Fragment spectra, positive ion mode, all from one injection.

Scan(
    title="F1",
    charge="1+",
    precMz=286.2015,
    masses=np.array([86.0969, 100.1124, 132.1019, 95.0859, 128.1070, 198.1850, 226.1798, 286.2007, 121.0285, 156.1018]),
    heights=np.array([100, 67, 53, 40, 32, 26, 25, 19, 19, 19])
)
The ion is C15H28NO4+. Likely class: Carboxylic acids and derivatives. Confidence 0.97. Retention time: 3.0 min.
Peak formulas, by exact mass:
  86.0969 C5H12N+
  95.0859 C7H11+
  100.1124 C6H14N+
  121.0285 C7H5O2+
  128.1070 C7H14NO+
  132.1019 C6H14NO2+
  156.1018 C8H14NO2+
  198.1850 C12H24NO+
  226.1798 C13H24NO2+
  286.2007 precursor

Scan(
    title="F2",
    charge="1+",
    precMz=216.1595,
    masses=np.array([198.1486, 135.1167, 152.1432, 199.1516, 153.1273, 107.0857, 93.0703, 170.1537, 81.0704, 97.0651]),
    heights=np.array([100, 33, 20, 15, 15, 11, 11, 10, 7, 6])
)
Likely formula C11H21NO3 ([M+H]+, ion C11H22NO3+). Confidence 0.99. Retention time: 3.1 min.
Structure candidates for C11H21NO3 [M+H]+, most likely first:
  0.19 11-amino-11-oxoundecanoic acid, NC(=O)CCCCCCCCCC(=O)O (in silico)
  0.03 11-amino-2-oxoundecanoic acid, NCCCCCCCCCC(=O)C(=O)O
  0.78 other
Peak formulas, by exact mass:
  81.0704 C6H9+
  93.0703 C7H9+
  97.0651 C6H9O+
  107.0857 C8H11+
  135.1167 C10H15+
  152.1432 C10H18N+
  153.1273 C10H17O+
  170.1537 C10H20NO+
  198.1486 C11H20NO2+

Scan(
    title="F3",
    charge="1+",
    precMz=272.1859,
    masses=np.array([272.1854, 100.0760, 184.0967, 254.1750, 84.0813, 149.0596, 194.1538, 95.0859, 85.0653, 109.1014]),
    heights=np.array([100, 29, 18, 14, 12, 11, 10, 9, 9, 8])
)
The ion is C14H26NO4+. Confidence 0.96. Retention time: 3.1 min.
Peak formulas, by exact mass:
  84.0813 C5H10N+
  85.0653 C5H9O+
  95.0859 C7H11+
  100.0760 C5H10NO+
  109.1014 C8H13+
  149.0596 C9H9O2+
  184.0967 C9H14NO3+
  194.1538 C12H20NO+
  254.1750 C14H24NO3+
  272.1854 precursor

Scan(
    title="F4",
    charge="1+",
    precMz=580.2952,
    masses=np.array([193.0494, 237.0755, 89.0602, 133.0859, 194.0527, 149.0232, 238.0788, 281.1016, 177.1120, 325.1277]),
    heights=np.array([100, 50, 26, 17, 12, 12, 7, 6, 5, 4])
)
Likely formula C26H42O13 ([M+NH4]+, ion C26H46NO13+). Likely class: Benzene and substituted derivatives. Confidence 0.99. Retention time: 3.2 min.
Peak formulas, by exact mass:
  89.0602 C4H9O2+
  133.0859 C6H13O3+
  149.0232 C8H5O3+
  177.1120 C8H17O4+
  193.0494 C10H9O4+
  237.0755 C12H13O5+
  281.1016 C14H17O6+

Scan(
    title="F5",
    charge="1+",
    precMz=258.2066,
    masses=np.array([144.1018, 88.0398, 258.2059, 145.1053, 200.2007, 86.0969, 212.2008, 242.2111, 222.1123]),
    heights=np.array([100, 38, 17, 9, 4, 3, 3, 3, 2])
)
Likely formula C14H27NO3 ([M+H]+, ion C14H28NO3+). Likely class: Carboxylic acids and derivatives. Confidence 0.88. Retention time: 3.2 min.
Peak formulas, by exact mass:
  88.0398 C3H6NO2+
  144.1018 C7H14NO2+
  258.2059 precursor

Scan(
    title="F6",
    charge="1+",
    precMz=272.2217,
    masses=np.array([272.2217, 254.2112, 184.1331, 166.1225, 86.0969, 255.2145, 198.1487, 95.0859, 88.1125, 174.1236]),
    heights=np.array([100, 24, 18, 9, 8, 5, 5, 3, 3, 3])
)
The ion is C15H30NO3+. Confidence 1.00. Retention time: 2.9 min.
Peak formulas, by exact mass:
  86.0969 C5H12N+
  88.1125 C5H14N+
  95.0859 C7H11+
  184.1331 C10H18NO2+
  198.1487 C11H20NO2+
  254.2112 C15H28NO2+
  272.2217 precursor

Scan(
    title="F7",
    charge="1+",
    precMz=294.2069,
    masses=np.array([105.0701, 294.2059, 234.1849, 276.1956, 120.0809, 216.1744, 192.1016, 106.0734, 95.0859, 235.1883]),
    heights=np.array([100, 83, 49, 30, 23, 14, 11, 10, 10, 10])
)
The ion is C17H28NO3+. Confidence 1.00. Retention time: 3.3 min.
Peak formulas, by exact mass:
  95.0859 C7H11+
  105.0701 C8H9+
  120.0809 C8H10N+
  192.1016 C11H14NO2+
  216.1744 C15H22N+
  234.1849 C15H24NO+
  276.1956 C17H26NO2+
  294.2059 precursor

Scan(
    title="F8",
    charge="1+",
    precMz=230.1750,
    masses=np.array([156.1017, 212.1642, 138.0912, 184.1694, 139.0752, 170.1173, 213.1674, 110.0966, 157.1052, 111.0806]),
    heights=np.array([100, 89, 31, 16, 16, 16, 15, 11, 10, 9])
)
Likely formula C12H23NO3 ([M+H]+, ion C12H24NO3+). Confidence 0.99. Retention time: 3.0 min.
Structure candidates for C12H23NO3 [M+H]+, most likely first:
  0.21 8-(butylamino)-8-oxooctanoic acid, CCCCNC(=O)CCCCCCC(=O)O
  0.13 CC(C)CNC(=O)CCCCCCC(=O)O (in silico)
  0.66 other
Peak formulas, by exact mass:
  110.0966 C7H12N+
  111.0806 C7H11O+
  156.1017 C8H14NO2+
  170.1173 C9H16NO2+
  184.1694 C11H22NO+
  212.1642 C12H22NO2+

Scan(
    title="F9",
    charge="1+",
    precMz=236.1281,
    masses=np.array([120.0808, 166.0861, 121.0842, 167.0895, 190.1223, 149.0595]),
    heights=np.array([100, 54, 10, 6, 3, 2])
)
Neutral formula C13H17NO3 ([M+H]+); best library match Phe-C4:0, SMILES CCCC(=O)NC(Cc1ccccc1)C(=O)O. Stereochemistry is not determined. Retention time: 3.1 min.
Peak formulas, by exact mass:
  120.0808 C8H10N+ phenylalanine immonium
  149.0595 C9H9O2+ (piece *C(Cc1ccccc1)C(=O)O)
  166.0861 C9H12NO2+ (piece *NC(Cc1ccccc1)C(=O)O)
  190.1223 C12H16NO+

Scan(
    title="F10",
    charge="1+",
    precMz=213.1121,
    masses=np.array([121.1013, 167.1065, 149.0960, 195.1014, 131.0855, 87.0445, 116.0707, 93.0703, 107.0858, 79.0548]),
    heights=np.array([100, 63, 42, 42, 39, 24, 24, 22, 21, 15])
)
The ion is C11H17O4+. Confidence 1.00. Retention time: 3.1 min.
Peak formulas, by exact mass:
  79.0548 C6H7+
  87.0445 C4H7O2+
  93.0703 C7H9+
  107.0858 C8H11+
  131.0855 C10H11+
  149.0960 C10H13O+
  167.1065 C10H15O2+
  195.1014 C11H15O3+

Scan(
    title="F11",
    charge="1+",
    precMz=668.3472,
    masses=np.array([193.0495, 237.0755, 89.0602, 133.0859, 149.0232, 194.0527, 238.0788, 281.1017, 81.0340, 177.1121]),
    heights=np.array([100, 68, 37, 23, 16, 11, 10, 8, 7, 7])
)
Likely formula C30H50O15 ([M+NH4]+, ion C30H54NO15+). Likely class: Benzene and substituted derivatives. Confidence 0.96. Retention time: 3.3 min.
Peak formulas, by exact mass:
  81.0340 C5H5O+
  89.0602 C4H9O2+
  133.0859 C6H13O3+
  149.0232 C8H5O3+
  177.1121 C8H17O4+
  193.0495 C10H9O4+
  237.0755 C12H13O5+
  281.1017 C14H17O6+

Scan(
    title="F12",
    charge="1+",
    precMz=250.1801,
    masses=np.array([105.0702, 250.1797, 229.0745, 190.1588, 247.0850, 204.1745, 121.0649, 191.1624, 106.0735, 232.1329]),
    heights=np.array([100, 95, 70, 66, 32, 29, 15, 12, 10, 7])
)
Likely formula C15H23NO2 ([M+H]+, ion C15H24NO2+). Confidence 0.92. Retention time: 3.0 min.
Structure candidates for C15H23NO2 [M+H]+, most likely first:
  0.14 methyl 4-methyl-2-(2-phenylethylamino)pentanoate, COC(=O)C(CC(C)C)NCCc1ccccc1
  0.86 other
Peak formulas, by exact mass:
  105.0702 C8H9+
  121.0649 C8H9O+
  190.1588 C13H20N+
  204.1745 C14H22N+
  250.1797 precursor

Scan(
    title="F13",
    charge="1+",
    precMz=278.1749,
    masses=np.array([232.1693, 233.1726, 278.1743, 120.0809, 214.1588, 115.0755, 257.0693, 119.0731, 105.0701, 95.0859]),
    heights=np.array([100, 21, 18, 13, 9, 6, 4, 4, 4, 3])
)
Likely formula C16H23NO3 ([M+H]+, ion C16H24NO3+). Likely class: Carboxylic acids and derivatives. Confidence 0.97. Retention time: 3.1 min.
Structure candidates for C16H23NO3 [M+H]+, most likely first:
  0.18 CCCCCC(=O)CNC(Cc1ccccc1)C(=O)O (in silico)
  0.82 other
Peak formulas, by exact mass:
  115.0755 C6H11O2+
  120.0809 C8H10N+
  214.1588 C15H20N+
  232.1693 C15H22NO+
  278.1743 precursor

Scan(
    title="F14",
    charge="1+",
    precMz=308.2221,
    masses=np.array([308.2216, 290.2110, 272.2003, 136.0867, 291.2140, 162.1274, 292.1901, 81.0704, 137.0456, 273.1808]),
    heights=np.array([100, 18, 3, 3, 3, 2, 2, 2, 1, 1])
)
The ion is C18H30NO3+. Confidence 0.99. Retention time: 3.1 min.
Peak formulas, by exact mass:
  81.0704 C6H9+
  162.1274 C11H16N+
  272.2003 C18H26NO+
  290.2110 C18H28NO2+
  292.1901 C17H26NO3+
  308.2216 precursor

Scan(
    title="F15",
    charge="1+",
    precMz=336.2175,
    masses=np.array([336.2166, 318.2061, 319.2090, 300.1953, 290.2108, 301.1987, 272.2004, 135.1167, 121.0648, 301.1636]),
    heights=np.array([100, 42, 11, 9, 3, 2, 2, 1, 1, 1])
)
Likely formula C19H29NO4 ([M+H]+, ion C19H30NO4+). Confidence 0.85. Retention time: 2.9 min.
Structure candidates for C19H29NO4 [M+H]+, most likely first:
  0.28 Cinnabaramide A, CCCCCCC1C(=O)NC2(C(O)C3C=CCCC3)C(=O)OC12C
  0.72 other
Peak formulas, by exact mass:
  272.2004 C18H26NO+
  290.2108 C18H28NO2+
  300.1953 C19H26NO2+
  318.2061 C19H28NO3+
  336.2166 precursor

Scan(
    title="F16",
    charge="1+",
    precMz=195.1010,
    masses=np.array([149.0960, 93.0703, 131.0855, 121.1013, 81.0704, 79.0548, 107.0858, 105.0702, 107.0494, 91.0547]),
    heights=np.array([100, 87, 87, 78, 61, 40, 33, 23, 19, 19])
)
The ion is C11H15O3+. Confidence 1.00. Retention time: 3.0 min.
Peak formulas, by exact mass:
  79.0548 C6H7+
  81.0704 C6H9+
  91.0547 C7H7+
  93.0703 C7H9+
  105.0702 C8H9+
  107.0494 C7H7O+
  107.0858 C8H11+
  131.0855 C10H11+
  149.0960 C10H13O+

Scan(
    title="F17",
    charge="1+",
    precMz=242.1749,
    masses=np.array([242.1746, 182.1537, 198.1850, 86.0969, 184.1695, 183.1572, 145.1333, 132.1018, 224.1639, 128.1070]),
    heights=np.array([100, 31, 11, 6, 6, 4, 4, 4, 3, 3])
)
Formula only (level 4): C13H23NO3, [M+H]+. Retention time: 2.9 min.
Peak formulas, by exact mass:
  86.0969 C5H12N+
  128.1070 C7H14NO+
  132.1018 C6H14NO2+
  182.1537 C11H20NO+
  184.1695 C11H22NO+
  198.1850 C12H24NO+
  224.1639 C13H22NO2+
  242.1746 precursor

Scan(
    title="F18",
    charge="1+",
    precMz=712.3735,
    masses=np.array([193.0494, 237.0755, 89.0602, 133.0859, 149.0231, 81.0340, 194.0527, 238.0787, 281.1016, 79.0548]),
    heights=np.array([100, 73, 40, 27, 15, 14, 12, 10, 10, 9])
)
Likely formula C32H54O16 ([M+NH4]+, ion C32H58NO16+). Likely class: Benzene and substituted derivatives. Confidence 0.94. Retention time: 3.4 min.
Structure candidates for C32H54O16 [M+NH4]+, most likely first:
  0.09 O=C(OCCOCCOCCOCCOCCOCCO)c1ccccc1C(=O)OCCOCCOCCOCCOCCOCCO (in silico)
  0.03 O=C(OCCOCCOCCOCCOCCOCCO)c1ccc(C(=O)OCCOCCOCCOCCOCCOCCO)cc1 (in silico)
  0.88 other
Peak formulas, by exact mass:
  79.0548 C6H7+
  81.0340 C5H5O+
  89.0602 C4H9O2+
  133.0859 C6H13O3+
  149.0231 C8H5O3+
  193.0494 C10H9O4+
  237.0755 C12H13O5+
  281.1016 C14H17O6+

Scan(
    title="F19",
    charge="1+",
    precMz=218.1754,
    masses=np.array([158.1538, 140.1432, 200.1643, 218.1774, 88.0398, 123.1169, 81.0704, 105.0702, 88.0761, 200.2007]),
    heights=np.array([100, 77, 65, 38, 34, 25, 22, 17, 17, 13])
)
The ion is C11H24NO3+. Confidence 1.00. Retention time: 2.9 min.
Peak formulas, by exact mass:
  81.0704 C6H9+
  88.0398 C3H6NO2+
  88.0761 C4H10NO+
  105.0702 C8H9+
  123.1169 C9H15+
  140.1432 C9H18N+
  158.1538 C9H20NO+
  200.1643 C11H22NO2+
  218.1774 precursor

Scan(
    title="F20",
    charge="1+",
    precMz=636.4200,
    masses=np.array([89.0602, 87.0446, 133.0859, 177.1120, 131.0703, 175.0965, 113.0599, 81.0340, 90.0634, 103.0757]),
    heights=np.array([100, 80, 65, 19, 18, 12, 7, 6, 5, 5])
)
Likely formula C28H58O14 ([M+NH4]+, ion C28H62NO14+). Likely class: Organooxygen compounds. Confidence 0.90. Retention time: 2.8 min.
Structure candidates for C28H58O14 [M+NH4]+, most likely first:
  0.19 CCOCCOCCOCCOCCOCCOCCOCCOCCOCCOCCOCCOCCOCCO
  0.13 OCCOCCOCCOCCOCCOCCOCCCCOCCOCCOCCOCCOCCOCCO (in silico)
  0.68 other
Peak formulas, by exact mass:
  81.0340 C5H5O+
  87.0446 C4H7O2+
  89.0602 C4H9O2+
  103.0757 C5H11O2+
  113.0599 C6H9O2+
  131.0703 C6H11O3+
  133.0859 C6H13O3+
  175.0965 C8H15O4+
  177.1120 C8H17O4+

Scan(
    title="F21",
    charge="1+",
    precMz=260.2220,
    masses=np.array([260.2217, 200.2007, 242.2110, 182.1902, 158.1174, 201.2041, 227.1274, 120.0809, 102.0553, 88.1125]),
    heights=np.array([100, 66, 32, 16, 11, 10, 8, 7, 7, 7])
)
Likely formula C14H29NO3 ([M+H]+, ion C14H30NO3+). Confidence 0.98. Retention time: 3.1 min.
Peak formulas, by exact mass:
  88.1125 C5H14N+
  102.0553 C4H8NO2+
  120.0809 C8H10N+
  158.1174 C8H16NO2+
  182.1902 C12H24N+
  200.2007 C12H26NO+
  242.2110 C14H28NO2+
  260.2217 precursor

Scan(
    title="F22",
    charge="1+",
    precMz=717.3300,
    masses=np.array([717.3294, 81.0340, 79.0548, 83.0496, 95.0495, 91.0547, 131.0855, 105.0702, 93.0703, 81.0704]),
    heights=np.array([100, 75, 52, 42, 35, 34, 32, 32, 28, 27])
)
Likely formula C32H54O16 ([M+Na]+, ion C32H54NaO16+). Likely class: Benzene and substituted derivatives. Another ion of the same compound would help confirm this. Confidence 0.90. Retention time: 3.4 min.
Peak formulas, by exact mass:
  79.0548 C6H7+
  81.0340 C5H5O+
  81.0704 C6H9+
  83.0496 C5H7O+
  91.0547 C7H7+
  93.0703 C7H9+
  95.0495 C6H7O+
  105.0702 C8H9+
  131.0855 C10H11+
  717.3294 precursor

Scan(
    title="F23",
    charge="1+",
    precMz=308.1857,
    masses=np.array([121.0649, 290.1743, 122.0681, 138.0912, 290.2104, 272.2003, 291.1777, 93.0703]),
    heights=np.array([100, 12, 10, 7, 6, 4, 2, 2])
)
Likely formula C17H25NO4 ([M+H]+, ion C17H26NO4+). Confidence 0.97. Retention time: 3.2 min.
Structure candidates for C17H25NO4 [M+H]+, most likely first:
  0.16 O=C(O)CCCCCCCC(=O)NCCc1ccc(O)cc1 (in silico)
  0.84 other
Peak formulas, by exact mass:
  121.0649 C8H9O+
  138.0912 C8H12NO+
  290.1743 C17H24NO3+

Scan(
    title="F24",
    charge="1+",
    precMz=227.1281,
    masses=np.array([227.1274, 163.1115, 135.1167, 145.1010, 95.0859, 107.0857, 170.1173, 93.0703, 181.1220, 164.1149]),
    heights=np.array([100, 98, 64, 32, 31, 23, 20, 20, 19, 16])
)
The ion is C12H19O4+. Confidence 1.00. Retention time: 3.4 min.
Peak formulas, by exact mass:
  93.0703 C7H9+
  95.0859 C7H11+
  107.0857 C8H11+
  135.1167 C10H15+
  145.1010 C11H13+
  163.1115 C11H15O+
  181.1220 C11H17O2+
  227.1274 precursor

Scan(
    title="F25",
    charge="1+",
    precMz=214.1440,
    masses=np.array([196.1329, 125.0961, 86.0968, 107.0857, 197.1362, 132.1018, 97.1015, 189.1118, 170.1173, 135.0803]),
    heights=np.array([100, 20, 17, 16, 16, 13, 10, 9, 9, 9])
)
The ion is C11H20NO3+. Confidence 1.00. Retention time: 3.4 min.
Peak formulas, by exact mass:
  86.0968 C5H12N+
  97.1015 C7H13+
  107.0857 C8H11+
  125.0961 C8H13O+
  132.1018 C6H14NO2+
  135.0803 C9H11O+
  170.1173 C9H16NO2+
  196.1329 C11H18NO2+

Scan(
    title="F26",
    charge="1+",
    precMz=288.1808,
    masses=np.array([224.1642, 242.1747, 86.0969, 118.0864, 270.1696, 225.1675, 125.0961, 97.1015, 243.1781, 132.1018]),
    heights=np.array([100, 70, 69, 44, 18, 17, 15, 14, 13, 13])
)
Likely formula C14H25NO5 ([M+H]+, ion C14H26NO5+). Likely class: Carboxylic acids and derivatives. Confidence 0.94. Retention time: 3.1 min.
Structure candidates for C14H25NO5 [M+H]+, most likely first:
  0.18 CC(C)C(NC(=O)CCCCCCCC(=O)O)C(=O)O (in silico)
  0.82 other
Peak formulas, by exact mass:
  86.0969 C5H12N+
  97.1015 C7H13+
  118.0864 C5H12NO2+
  125.0961 C8H13O+
  132.1018 C6H14NO2+
  224.1642 C13H22NO2+
  242.1747 C13H24NO3+
  270.1696 C14H24NO4+

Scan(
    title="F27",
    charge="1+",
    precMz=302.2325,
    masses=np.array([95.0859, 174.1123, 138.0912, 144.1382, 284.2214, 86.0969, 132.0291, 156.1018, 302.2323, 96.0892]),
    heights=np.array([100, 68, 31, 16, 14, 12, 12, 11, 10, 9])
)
Likely formula C16H31NO4 ([M+H]+, ion C16H32NO4+). Confidence 0.84. Retention time: 3.4 min.
Peak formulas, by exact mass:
  86.0969 C5H12N+
  95.0859 C7H11+
  132.0291 C4H6NO4+
  138.0912 C8H12NO+
  144.1382 C8H18NO+
  156.1018 C8H14NO2+
  174.1123 C8H16NO3+
  284.2214 C16H30NO3+
  302.2323 precursor

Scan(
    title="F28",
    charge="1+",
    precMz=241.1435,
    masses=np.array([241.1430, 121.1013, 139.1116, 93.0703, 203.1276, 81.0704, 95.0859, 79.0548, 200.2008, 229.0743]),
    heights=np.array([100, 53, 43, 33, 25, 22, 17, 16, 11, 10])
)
The ion is C13H21O4+. Confidence 0.99. Retention time: 3.0 min.
Peak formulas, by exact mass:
  79.0548 C6H7+
  81.0704 C6H9+
  93.0703 C7H9+
  95.0859 C7H11+
  139.1116 C9H15O+
  203.1276 C10H19O4+
  241.1430 precursor

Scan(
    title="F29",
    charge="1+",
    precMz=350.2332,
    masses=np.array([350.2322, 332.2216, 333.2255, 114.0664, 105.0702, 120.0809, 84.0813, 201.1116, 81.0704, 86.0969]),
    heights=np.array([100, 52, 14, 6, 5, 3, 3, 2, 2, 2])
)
Precursor ion composition C20H32NO4+; no structure assigned. Retention time: 3.4 min.
Peak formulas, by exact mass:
  81.0704 C6H9+
  84.0813 C5H10N+
  86.0969 C5H12N+
  105.0702 C8H9+
  120.0809 C8H10N+
  201.1116 C10H17O4+
  332.2216 C20H30NO3+
  350.2322 precursor

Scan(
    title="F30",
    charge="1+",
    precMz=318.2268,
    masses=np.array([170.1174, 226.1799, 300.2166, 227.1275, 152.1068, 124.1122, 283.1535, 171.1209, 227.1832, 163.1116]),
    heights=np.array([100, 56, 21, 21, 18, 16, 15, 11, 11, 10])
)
Tentative composition C16H32NO5+. Confidence 0.66. Retention time: 3.2 min.
Peak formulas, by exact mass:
  124.1122 C8H14N+
  152.1068 C9H14NO+
  163.1116 C11H15O+
  170.1174 C9H16NO2+
  226.1799 C13H24NO2+
  300.2166 C16H30NO4+

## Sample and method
Organism: Homo sapiens
MS platform: Q Exactive
Preparation in this study: Dry skin swabs extracted and analysed by LC-MS on a Q Exactive; injection and extraction blanks included.
Material: skin swab, left hip (dry swab)
Clinical group: post rupture
Time: 18 days since placement
Project: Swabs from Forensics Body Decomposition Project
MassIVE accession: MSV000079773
